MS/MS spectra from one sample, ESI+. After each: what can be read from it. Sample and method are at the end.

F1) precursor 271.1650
mass=254.138;height=1.000 [C13H20NO4+], mass=130.049;height=0.344 [C5H8NO3+], mass=129.066;height=0.298 [C5H9N2O2+], mass=253.154;height=0.186 [C13H21N2O3+], mass=147.076;height=0.135 [C5H11N2O3+], mass=125.096;height=0.122 [C8H13O+], mass=92.048;height=0.091, mass=92.079;height=0.091, mass=191.773;height=0.088, mass=192.037;height=0.085, mass=191.998;height=0.083, mass=143.037;height=0.082, mass=92.032;height=0.077, mass=262.775;height=0.076, mass=192.147;height=0.064, mass=92.020;height=0.062, mass=192.082;height=0.062, mass=92.027;height=0.062, mass=92.110;height=0.061, mass=92.058;height=0.061, mass=192.223;height=0.061, mass=192.197;height=0.057, mass=101.070;height=0.057 [C4H9N2O+], mass=253.104;height=0.052, mass=70.921;height=0.051, mass=168.174;height=0.045 [C11H22N+], mass=92.089;height=0.045, mass=192.111;height=0.043
Composition C13H23N2O4+; not identified further. Confidence 0.91. Elutes at 393 s.

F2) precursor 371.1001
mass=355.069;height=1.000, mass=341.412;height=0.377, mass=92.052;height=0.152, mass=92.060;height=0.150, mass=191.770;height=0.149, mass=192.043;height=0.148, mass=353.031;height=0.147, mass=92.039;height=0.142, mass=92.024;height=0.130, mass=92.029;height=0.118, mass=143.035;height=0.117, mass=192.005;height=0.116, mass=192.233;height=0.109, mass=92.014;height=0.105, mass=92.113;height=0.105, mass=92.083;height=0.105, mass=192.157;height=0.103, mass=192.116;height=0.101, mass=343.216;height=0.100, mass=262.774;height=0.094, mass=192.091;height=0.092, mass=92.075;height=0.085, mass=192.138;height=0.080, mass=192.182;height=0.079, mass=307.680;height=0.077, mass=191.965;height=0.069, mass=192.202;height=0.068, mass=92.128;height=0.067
No confident match or formula. Elutes at 235 s.

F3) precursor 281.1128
mass=264.086;height=1.000 [C13H14NO5+], mass=130.049;height=0.797 [C5H8NO3+], mass=265.019;height=0.570, mass=263.102;height=0.533 [C13H15N2O4+], mass=107.049;height=0.209 [C7H7O+], mass=236.091;height=0.193 [C12H14NO4+], mass=92.028;height=0.186, mass=129.066;height=0.176 [C5H9N2O2+], mass=92.015;height=0.150, mass=191.768;height=0.143, mass=192.040;height=0.141 [C10H8O4+•], mass=69.096;height=0.138, mass=143.034;height=0.136, mass=92.066;height=0.122, mass=192.147;height=0.108, mass=191.955;height=0.108, mass=191.965;height=0.102, mass=92.057;height=0.099, mass=253.002;height=0.097, mass=92.009;height=0.095, mass=262.772;height=0.094, mass=92.114;height=0.094, mass=147.075;height=0.086, mass=192.066;height=0.086, mass=92.002;height=0.085, mass=191.936;height=0.077, mass=92.078;height=0.076, mass=92.091;height=0.075
Composition C13H17N2O5+; not identified further. Confidence 0.98. Elutes at 166 s.

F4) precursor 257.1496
mass=240.122;height=1.000 [C12H18NO4+], mass=130.049;height=0.186 [C5H8NO3+], mass=129.065;height=0.128 [C5H9N2O2+], mass=212.128;height=0.102 [C11H18NO3+], mass=147.076;height=0.085 [C5H11N2O3+], mass=239.138;height=0.076 [C12H19N2O3+], mass=128.107;height=0.052 [C7H14NO+], mass=111.080;height=0.051 [C7H11O+], mass=101.070;height=0.037, mass=84.044;height=0.035, mass=211.143;height=0.033
Ion C12H21N2O4+, likely [M+H]+ of C12H20N2O4; structure open. Likely class: Carboxylic acids and derivatives. Confidence 0.94. Elutes at 344 s.

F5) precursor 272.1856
mass=213.112;height=1.000 [C11H17O4+], mass=85.028;height=0.274 [C4H5O2+], mass=83.085;height=0.117 [C6H11+], mass=111.080;height=0.044 [C7H11O+]
Composition C14H26NO4+; not identified further. Likely class: Fatty Acyls. Confidence 1.00. Elutes at 333 s.

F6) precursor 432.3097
mass=414.299;height=1.000 [C26H40NO3+], mass=143.025;height=0.097, mass=343.213;height=0.082, mass=192.031;height=0.079, mass=191.996;height=0.072, mass=320.921;height=0.072, mass=192.149;height=0.069, mass=192.020;height=0.068, mass=262.774;height=0.065, mass=191.958;height=0.063, mass=322.915;height=0.062, mass=192.116;height=0.061, mass=192.075;height=0.058, mass=192.227;height=0.057, mass=191.937;height=0.055, mass=192.203;height=0.054, mass=371.190;height=0.045, mass=192.059;height=0.043, mass=168.178;height=0.042, mass=219.157;height=0.037, mass=348.916;height=0.037, mass=188.886;height=0.036, mass=256.118;height=0.035, mass=142.104;height=0.029, mass=336.106;height=0.028, mass=232.864;height=0.028
Composition C26H42NO4+; not identified further. Confidence 0.92. Elutes at 525 s.

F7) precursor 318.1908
mass=157.085;height=1.000 [C8H13O3+], mass=259.117;height=0.431 [C12H19O6+], mass=241.106;height=0.264 [C12H17O5+], mass=139.075;height=0.157 [C8H11O2+], mass=111.080;height=0.114 [C7H11O+], mass=83.085;height=0.069 [C6H11+], mass=175.096;height=0.067 [C8H15O4+], mass=129.090;height=0.030, mass=92.016;height=0.027, mass=92.049;height=0.027, mass=144.101;height=0.026, mass=92.043;height=0.022
Composition C15H28NO6+; not identified further. Likely class: Fatty Acyls. Confidence 1.00. Elutes at 282 s.

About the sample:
Sample origin: Homo sapiens
Acquired on: LTQ Orbitrap
Study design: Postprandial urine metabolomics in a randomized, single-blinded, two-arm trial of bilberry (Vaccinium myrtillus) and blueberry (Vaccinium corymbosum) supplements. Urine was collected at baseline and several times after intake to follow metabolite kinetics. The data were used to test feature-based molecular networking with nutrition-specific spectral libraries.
Time: 120 min
Treatment: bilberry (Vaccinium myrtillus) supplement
Material: urine
Method: positive ionization, DDA, LTQ Orbitrap
Study: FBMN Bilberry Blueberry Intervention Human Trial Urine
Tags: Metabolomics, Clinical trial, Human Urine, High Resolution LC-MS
